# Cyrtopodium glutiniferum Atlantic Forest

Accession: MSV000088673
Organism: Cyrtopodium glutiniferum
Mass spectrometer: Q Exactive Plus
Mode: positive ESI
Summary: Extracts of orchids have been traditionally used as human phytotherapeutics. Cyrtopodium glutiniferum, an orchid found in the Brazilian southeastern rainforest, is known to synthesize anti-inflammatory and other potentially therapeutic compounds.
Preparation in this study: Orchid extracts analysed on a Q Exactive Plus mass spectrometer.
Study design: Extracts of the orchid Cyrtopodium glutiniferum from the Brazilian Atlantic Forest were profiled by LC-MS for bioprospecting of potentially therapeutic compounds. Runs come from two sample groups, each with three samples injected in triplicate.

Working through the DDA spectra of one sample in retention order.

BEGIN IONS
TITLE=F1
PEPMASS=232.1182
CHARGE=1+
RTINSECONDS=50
232.1185 100 precursor
112.0763 22 C6H10NO+
168.1024 19 C9H14NO2+
128.0711 18 C6H10NO2+
214.1071 17
87.0448 17 C4H7O2+
86.0608 14 C4H8NO+
196.0969 11 C10H14NO3+
84.0816 11 C5H10N+
186.1134 10 C9H16NO3+
70.0660 10 C4H8N+
84.0451 8 C4H6NO+
201.1239 8
98.0607 7 C5H8NO+
214.1425 6
130.0504 5 C5H8NO3+
104.0712 5 C4H10NO2+
72.0816 5 C4H10N+
END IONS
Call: Ion formula C10H18NO5+; adduct and structure open.

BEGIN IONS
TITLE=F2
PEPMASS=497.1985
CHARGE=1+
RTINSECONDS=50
138.0553 100 C7H8NO2+
276.1086 60 C11H18NO7+ (*C1C(CO)OC(O)C(NC(C)=O)C1OC(C)C(=O)O)
126.0554 58 C6H8NO2+
84.0451 35 C4H6NO+
204.0872 29 C8H14NO5+ HexNAc oxonium
144.0659 21 C6H10NO3+
168.0659 20 C8H10NO3+
186.0766 20 C8H12NO4+
96.0451 9
277.1125 8
98.0608 8 C5H8NO+
139.0587 6
222.0977 6
130.0869 5
127.0590 4
479.1875 4
109.0291 3
END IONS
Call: [M+H]+, C19H32N2O13, CC(=O)NC1C(OC2C(CO)OC(O)C(NC(C)=O)C2OC(C)C(=O)O)OC(CO)C(O)C1O, (NAG)(NAM)-None [level 2]

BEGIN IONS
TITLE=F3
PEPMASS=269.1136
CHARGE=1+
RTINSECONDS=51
269.1149 100 precursor
126.0555 91 C6H8NO2+
124.0398 85 C6H6NO2+
108.0450 66 C6H6NO+
137.0713 33 C7H9N2O+
156.0771 30
122.0717 29
138.0553 29 C7H8NO2+
251.1015 28
87.0448 26 C4H7O2+
110.0718 25
154.0505 25 C7H8NO3+
130.0504 24 C5H8NO3+
191.0820 24 C10H11N2O2+
123.0445 24 C7H7O2+
149.0713 22 C8H9N2O+
147.0768 22 C5H11N2O3+
233.0927 20 C12H13N2O3+
END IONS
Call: Best ion formula, uncertain: C12H17N2O5+.

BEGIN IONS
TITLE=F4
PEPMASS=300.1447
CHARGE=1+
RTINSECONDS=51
282.1343 100 C14H20NO5+
300.1462 65 precursor
150.0918 41 C9H12NO+
70.0660 33 C4H8N+
283.1369 23
138.0921 15 C8H12NO+
96.0816 12 C6H10N+
134.0605 12 C8H8NO+
179.0823 11
87.0448 11 C4H7O2+
84.0816 9 C5H10N+
116.0711 9 C5H10NO2+
138.0550 8 C7H8NO2+
136.0760 8 C8H10NO+
121.0654 7 C8H9O+
98.0608 7 C5H8NO+
85.0291 7 C4H5O2+
72.0814 7 C4H10N+
END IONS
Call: C14H22NO6+; most likely C14H21NO6 as [M+H]+. No structure assigned.

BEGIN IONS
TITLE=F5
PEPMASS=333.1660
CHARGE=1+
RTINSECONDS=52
130.0868 100 C6H12NO2+
84.0815 97 C5H10N+
267.1349 61 C13H19N2O4+
333.1681 47 precursor
108.0814 38 C7H10N+
126.0919 37 C7H12NO+
118.0868 30 C5H12NO2+
112.0764 24 C6H10NO+
109.0848 24
70.0661 22 C4H8N+
217.1304 21
152.0709 21 C8H10NO2+
315.1236 16
316.1369 16
153.0748 16
87.0449 13 C4H7O2+
268.1384 13
297.1455 13 C14H21N2O5+
END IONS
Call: Ion formula C14H25N2O7+; adduct and structure open.

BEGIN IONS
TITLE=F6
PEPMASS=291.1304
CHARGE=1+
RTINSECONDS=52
70.0659 100 C4H8N+
84.0815 43 C5H10N+
291.1306 38 precursor
112.0875 37 C5H10N3+
274.1293 30 C10H18N4O5+•
175.1198 27 C6H15N4O2+
175.1442 20 C8H19N2O2+
130.0870 17 C6H12NO2+
142.0867 14 C7H12NO2+
256.1197 9
116.0711 7 C5H10NO2+
246.1336 7
60.0565 6
172.0970 6 C8H14NO3+
130.0981 5 C5H12N3O+
95.0610 4 C5H7N2+
232.0822 4
228.1239 4
END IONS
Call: C10H19N4O6+; most likely C10H18N4O6 as [M+H]+. No structure assigned. Likely class: Carboxylic acids and derivatives.
Ranked candidates for C10H18N4O6 [M+H]+: Argininosuccinic acid, N=C(NCCCC(N)C(=O)O)NC(CC(=O)O)C(=O)O 16%; N2-(3-Carboxy-2-hydroxy-1-oxopropyl)arginine, N=C(N)NCCCC(NC(=O)C(O)CC(=O)O)C(=O)O 8%; N=C(N)NCCCC(NC(=O)CC(O)C(=O)O)C(=O)O 7%; not listed 69%

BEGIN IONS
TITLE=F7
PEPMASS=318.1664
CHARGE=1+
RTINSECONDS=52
130.0868 100 C6H12NO2+
84.0815 38 C5H10N+
70.0660 13 C4H8N+
131.0903 9
203.1510 7
95.0612 7 C5H7N2+
190.0977 5 C10H12N3O+
189.0874 5 C7H13N2O4+
130.0503 5 C5H8NO3+
238.1195 4 C11H16N3O3+
116.0710 4
110.0721 4
81.0343 3
158.0928 3
134.0607 3
END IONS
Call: Best ion formula, uncertain: C13H24N3O6+.

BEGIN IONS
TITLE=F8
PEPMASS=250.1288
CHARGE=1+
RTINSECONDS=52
232.1187 100 C10H18NO5+
214.1081 30 C10H16NO4+
72.0816 22 C4H10N+
98.9849 22
250.1310 19 precursor
87.0448 19 C4H7O2+
233.1220 19
98.0607 14 C5H8NO+
86.0608 13 C4H8NO+
88.0764 13 C4H10NO+
128.0711 13 C6H10NO2+
111.0447 12 C6H7O2+
196.0974 10 C10H14NO3+
88.0401 9 C3H6NO2+
70.0659 8 C4H8N+
97.0291 7 C5H5O2+
112.0764 6 C6H10NO+
116.0712 6 C5H10NO2+
END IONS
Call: C10H20NO6+; most likely C10H19NO6 as [M+H]+. No structure assigned.

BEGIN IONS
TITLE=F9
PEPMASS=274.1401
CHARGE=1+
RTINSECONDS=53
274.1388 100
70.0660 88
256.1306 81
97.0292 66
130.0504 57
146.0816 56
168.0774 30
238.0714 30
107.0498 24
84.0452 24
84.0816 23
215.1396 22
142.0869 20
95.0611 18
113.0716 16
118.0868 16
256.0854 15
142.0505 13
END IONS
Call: Unknown.

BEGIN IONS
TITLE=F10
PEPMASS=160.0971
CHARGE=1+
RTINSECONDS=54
96.0815 100 C6H10N+
114.0919 75 C6H12NO+
160.0971 53 precursor
101.0604 51 C5H9O2+
142.0867 32 C7H12NO2+
60.0817 26 C3H10N+
69.0707 23 C5H9+
55.0551 18 C4H7+
87.0449 15 C4H7O2+
104.0712 10 C4H10NO2+
86.0608 10 C4H8NO+
83.0499 10 C5H7O+
97.0849 9
115.0952 7
84.0815 6 C5H10N+
70.0660 6 C4H8N+
116.0712 6 C5H10NO2+
57.0456 5
END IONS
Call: C7H14NO3+; most likely C7H13NO3 as [M+H]+. No structure assigned.

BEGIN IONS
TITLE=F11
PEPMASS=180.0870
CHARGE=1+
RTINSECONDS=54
87.0448 100 C4H7O2+
85.0292 85 C4H5O2+
107.0497 65
95.0611 49
127.0395 46 C6H7O3+
112.0512 36
70.0659 33 C4H8N+
69.0343 31 C4H5O+
97.0292 28 C5H5O2+
138.1028 26
145.0501 23 C6H9O4+
72.0451 22 C3H6NO+
71.0500 21 C4H7O+
75.0925 18
163.0866 18
134.0606 17
94.0657 15
162.0761 14 C6H12NO4+
END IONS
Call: Ion formula C6H14NO5+; adduct and structure open.

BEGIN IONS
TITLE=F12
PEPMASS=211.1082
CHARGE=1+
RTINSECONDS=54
108.0450 100 C6H6NO+
136.0397 62 C7H6NO2+
194.0816 53 C10H12NO3+
87.0448 48 C4H7O2+
211.1071 46 precursor
176.0712 41 C10H10NO2+
110.0606 27 C6H8NO+
126.0555 23 C6H8NO2+
193.0978 19 C10H13N2O2+
166.0865 17 C9H12NO2+
111.0923 16 C6H11N2+
152.0712 15 C8H10NO2+
80.0502 15 C5H6N+
148.0762 15 C9H10NO+
81.0343 15 C5H5O+
124.0399 14 C6H6NO2+
165.0656 13
169.0977 13 C8H13N2O2+
END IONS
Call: Ion formula C10H15N2O3+; adduct and structure open.

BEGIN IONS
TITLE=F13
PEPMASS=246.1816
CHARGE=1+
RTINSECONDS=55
118.0868 100 C5H12NO2+
246.1817 80 precursor
130.0980 41 C5H12N3O+
84.0815 29 C5H10N+
70.0659 29 C4H8N+
229.1550 26 C11H21N2O3+
72.0816 23 C4H10N+
112.1127 23 C7H14N+
228.1237 20
172.0974 14 C8H14NO3+
58.0660 14 C3H8N+
154.0865 12 C8H12NO2+
112.0875 10 C5H10N3+
147.0767 9 C5H11N2O3+
130.0504 8 C5H8NO3+
125.0714 8 C6H9N2O+
129.1392 8 C7H17N2+
229.1197 7
END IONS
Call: Best ion formula, uncertain: C11H24N3O3+.

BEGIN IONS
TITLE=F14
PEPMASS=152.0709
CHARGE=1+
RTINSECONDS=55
134.0605 100 C8H8NO+
152.0708 67 precursor
71.0500 27 C4H7O+
108.0450 22 C6H6NO+
125.0715 15
135.0640 14
124.0763 12 C7H10NO+
107.0609 12
135.0920 11
126.0556 7 C6H8NO2+
135.0470 7
135.0557 7
79.0550 6 C6H7+
96.0815 6 C6H10N+
110.0608 6 C6H8NO+
130.0174 6
106.0658 5 C7H8N+
109.0768 5
END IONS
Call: Ion formula C8H10NO2+; adduct and structure open.

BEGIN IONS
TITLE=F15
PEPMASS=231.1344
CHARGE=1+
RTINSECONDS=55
114.0919 100 C6H12NO+
123.0922 32 C7H11N2+
214.1078 30 C10H16NO4+
231.1344 26 precursor
213.1238 26 C10H17N2O3+
70.0660 23 C4H8N+
87.0448 22 C4H7O2+
86.0608 19 C4H8NO+
98.0607 15 C5H8NO+
84.0816 14 C5H10N+
196.0974 14 C10H14NO3+
146.0924 14
128.0713 14 C6H10NO2+
112.0764 13 C6H10NO+
214.1436 12
88.0764 12 C4H10NO+
100.0764 12 C5H10NO+
111.0449 9 C6H7O2+
END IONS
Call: Ion formula C10H19N2O4+; adduct and structure open.

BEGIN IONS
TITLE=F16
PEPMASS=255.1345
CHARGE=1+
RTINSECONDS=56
255.1351 100 precursor
139.1234 96 C8H15N2+
97.0291 72 C5H5O2+
84.0816 63 C5H10N+
126.0555 40 C6H8NO2+
124.0399 40 C6H6NO2+
124.1000 29
70.0660 26 C4H8N+
110.0719 21
114.0554 19 C5H8NO2+
238.1094 17 C12H16NO4+
238.0701 17
87.0449 15 C4H7O2+
130.0870 14 C6H12NO2+
155.0815 13 C7H11N2O2+
142.0502 11 C6H8NO3+
210.1107 11
237.1253 11 C12H17N2O3+
END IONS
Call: C12H19N2O4+; most likely C12H18N2O4 as [M+H]+. No structure assigned.
Ranked candidates for C12H18N2O4 [M+H]+: Pyridosine, Cc1cc(=O)c(O)cn1CCCCC(N)C(=O)O 10%; not listed 90%

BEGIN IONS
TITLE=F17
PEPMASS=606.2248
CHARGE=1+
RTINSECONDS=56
187.0607 100 C8H11O5+
205.0714 52 C8H13O6+
127.0396 38 C6H7O3+
109.0291 34 C6H5O2+
85.0291 32 C4H5O2+
69.0344 19 C4H5O+
81.0341 13 C5H5O+
97.0288 12 C5H5O2+
99.0447 11 C5H7O2+
145.0497 10 C6H9O4+
163.0612 5 C6H11O5+
188.0644 4
508.9677 3
448.9001 3
END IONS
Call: C22H40NO18+; most likely C22H36O18 as [M+NH4]+. No structure assigned. Likely class: Organooxygen compounds.

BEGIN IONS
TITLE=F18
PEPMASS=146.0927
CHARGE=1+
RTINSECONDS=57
146.0928 100 precursor
87.0448 73 C4H7O2+
86.0608 55 C4H8NO+
101.0604 35
104.0713 16 C4H10NO2+
60.0565 14
128.0825 12 C5H10N3O+
84.0815 11
128.1075 10
55.0551 9
111.0559 9 C5H7N2O+
83.0499 8
88.0480 4
129.0664 3 C5H9N2O2+
129.1109 3
END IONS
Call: C5H11N3O2, [M+H]+: 4-guanidinobutanoic acid or an isomer (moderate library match). N=C(N)NCCCC(=O)O. Compound class: Carboxylic acids and derivatives.

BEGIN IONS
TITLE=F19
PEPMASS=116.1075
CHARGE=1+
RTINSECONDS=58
116.1075 100 precursor
98.0971 28 C6H12N+
70.0660 8 C4H8N+
98.0608 6
81.0707 6 C6H9+
99.1004 3
69.0343 3
55.0187 1 C3H3O+
55.0551 1 C4H7+
56.0504 1 C3H6N+
79.0550 1
END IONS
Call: Ion formula C6H14NO+; adduct and structure open.

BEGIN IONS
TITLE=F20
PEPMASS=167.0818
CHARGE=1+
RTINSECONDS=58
96.0450 100 C5H6NO+
74.0244 75 C2H4NO2+
150.0551 54 C8H8NO2+
122.0969 20
125.0714 17 C6H9N2O+
167.0793 14
122.0606 13 C7H8NO+
83.0611 12 C4H7N2+
98.0971 11
73.0292 8 C3H5O2+
126.0917 7
126.0554 6 C6H8NO2+
105.0704 6
151.0758 6
94.0657 6 C6H8N+
84.0451 5 C4H6NO+
138.0549 5 C7H8NO2+
150.0912 5
END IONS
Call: Ion formula C8H11N2O2+; adduct and structure open.

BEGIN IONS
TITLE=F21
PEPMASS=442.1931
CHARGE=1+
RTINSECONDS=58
262.1292 100 C11H20NO6+
424.1828 83 C17H30NO11+
216.1236 46 C10H18NO4+
244.1186 40 C11H18NO5+
85.0291 37 C4H5O2+
72.0816 28 C4H10N+
84.0815 24 C5H10N+
130.0867 23 C6H12NO2+
425.1865 20
127.0395 20 C6H7O3+
196.0973 19 C10H14NO3+
118.0868 18 C5H12NO2+
198.1129 17 C10H16NO3+
69.0343 16 C4H5O+
442.1929 16 precursor
97.0291 15 C5H5O2+
263.1325 14
150.0917 12 C9H12NO+
END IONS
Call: Ion formula C17H32NO12+; adduct and structure open.

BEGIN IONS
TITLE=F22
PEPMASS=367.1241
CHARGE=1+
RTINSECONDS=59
85.0291 100 C4H5O2+
187.0606 75 C8H11O5+
127.0395 44 C6H7O3+
350.1455 42
97.0291 28 C5H5O2+
81.0342 26 C5H5O+
69.0343 26 C4H5O+
109.0290 25 C6H5O2+
205.0715 24 C8H13O6+
145.0499 17 C6H9O4+
332.1364 16
331.1024 15
99.0448 14 C5H7O2+
173.0449 13 C7H9O5+
188.0921 12
188.0644 8
83.0135 5 C4H3O2+
86.0325 5
END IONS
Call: C14H23O11+; most likely C14H22O11 as [M+H]+. No structure assigned.

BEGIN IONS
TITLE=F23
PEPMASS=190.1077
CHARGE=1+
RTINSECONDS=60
130.0504 100 C5H8NO3+
145.0400 92
84.0452 59 C4H6NO+
190.1072 37 precursor
172.0975 34 C8H14NO3+
144.1022 32 C7H14NO2+
98.0608 31 C5H8NO+
84.0815 27 C5H10N+
130.0869 27 C6H12NO2+
102.0557 27 C4H8NO2+
116.0712 24 C5H10NO2+
87.0447 22 C4H7O2+
112.0764 19 C6H10NO+
148.0612 17 C5H10NO4+
126.0920 14 C7H12NO+
163.0505 14
147.0558 12
142.0866 11 C7H12NO2+
END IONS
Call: Ion formula C8H16NO4+; adduct and structure open. Likely class: Carboxylic acids and derivatives.

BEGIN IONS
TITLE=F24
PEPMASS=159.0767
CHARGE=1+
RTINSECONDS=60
87.0447 100 C4H7O2+
104.0712 73 C4H10NO2+
86.0608 61 C4H8NO+
57.0456 33 C2H5N2+
125.0714 32
74.0721 23
70.0660 9 C4H8N+
69.0343 6 C4H5O+
113.0715 6 C5H9N2O+
142.0979 5
97.0767 4
END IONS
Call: Ion formula C6H11N2O3+; adduct and structure open. Likely class: Carboxylic acids and derivatives.

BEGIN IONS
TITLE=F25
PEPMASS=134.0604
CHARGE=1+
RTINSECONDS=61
134.0606 100 precursor
79.0550 66 C6H7+
107.0499 36 C7H7O+
107.0611 22
74.0245 21
106.0658 18 C7H8N+
88.0401 11
71.0499 11
112.0397 9
80.0501 7 C5H6N+
89.0230 5
95.0505 3 C6H7O+
53.0395 3 C4H5+
81.0707 2
END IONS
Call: Ion formula C8H8NO+; adduct and structure open.
Ranked candidates for C8H9NO2 [M+H-H2O]+: 1,2,3,6-Tetrahydrophthalimide, O=C1NC(=O)C2CC=CCC12 31%; Phenylglycine, NC(C(=O)O)c1ccccc1 4%; not listed 65%

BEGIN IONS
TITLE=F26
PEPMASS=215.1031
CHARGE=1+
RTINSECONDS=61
72.0816 100 C4H10N+
156.1024 15 C8H14NO2+
70.0659 7 C4H8N+
73.0849 5
134.0605 4 C8H8NO+
87.0448 4
124.0400 4
170.0819 4
198.0766 4
215.1042 4 precursor
128.0714 4
180.0663 3
END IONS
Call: Ion formula C9H15N2O4+; adduct and structure open.

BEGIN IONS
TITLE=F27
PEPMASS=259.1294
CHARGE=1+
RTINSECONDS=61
81.0342 100 C5H5O+
84.0815 77 C5H10N+
70.0659 40 C4H8N+
242.1022 34
259.1298 25 precursor
86.0971 21 C5H12N+
126.0918 19 C7H12NO+
112.0762 19 C6H10NO+
147.0767 17 C5H11N2O3+
213.1239 16 C10H17N2O3+
130.0504 15 C5H8NO3+
84.0451 14 C4H6NO+
116.0710 12 C5H10NO2+
154.0503 12 C7H8NO3+
130.0864 12 C6H12NO2+
242.1384 10
71.0692 10
136.0397 9 C7H6NO2+
END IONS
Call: Ion formula C11H19N2O5+; adduct and structure open. Likely class: Carboxylic acids and derivatives.
Ranked candidates for C11H15NO5 [M+NH4]+: O=C(O)CCCC(NCc1ccco1)C(=O)O 20%; CC(=O)OC(C)C(NCc1ccco1)C(=O)O 3%; not listed 77%

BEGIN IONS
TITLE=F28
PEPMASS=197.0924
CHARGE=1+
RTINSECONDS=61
162.0553 100 C9H8NO2+
134.0604 66 C8H8NO+
180.0660 61 C9H10NO3+
152.0710 12 C8H10NO2+
106.0657 8 C7H8N+
124.0762 3
END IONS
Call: Ion formula C9H13N2O3+; adduct and structure open.

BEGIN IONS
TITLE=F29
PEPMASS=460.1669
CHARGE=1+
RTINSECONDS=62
245.0663 100 C10H13O7+
101.0240 93 C4H5O3+
127.0395 65 C6H7O3+
85.0292 59 C4H5O2+
119.0345 42 C4H7O4+
263.0771 40 C10H15O8+
145.0498 37 C6H9O4+
86.0973 36
97.0292 34 C5H5O2+
129.1027 29
84.0816 26
69.0343 25 C4H5O+
70.0660 17
109.0290 16 C6H5O2+
218.1508 13
147.1133 12
130.0870 12
101.0604 11 C5H9O2+
END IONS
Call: Ion formula C16H30NO14+; adduct and structure open.
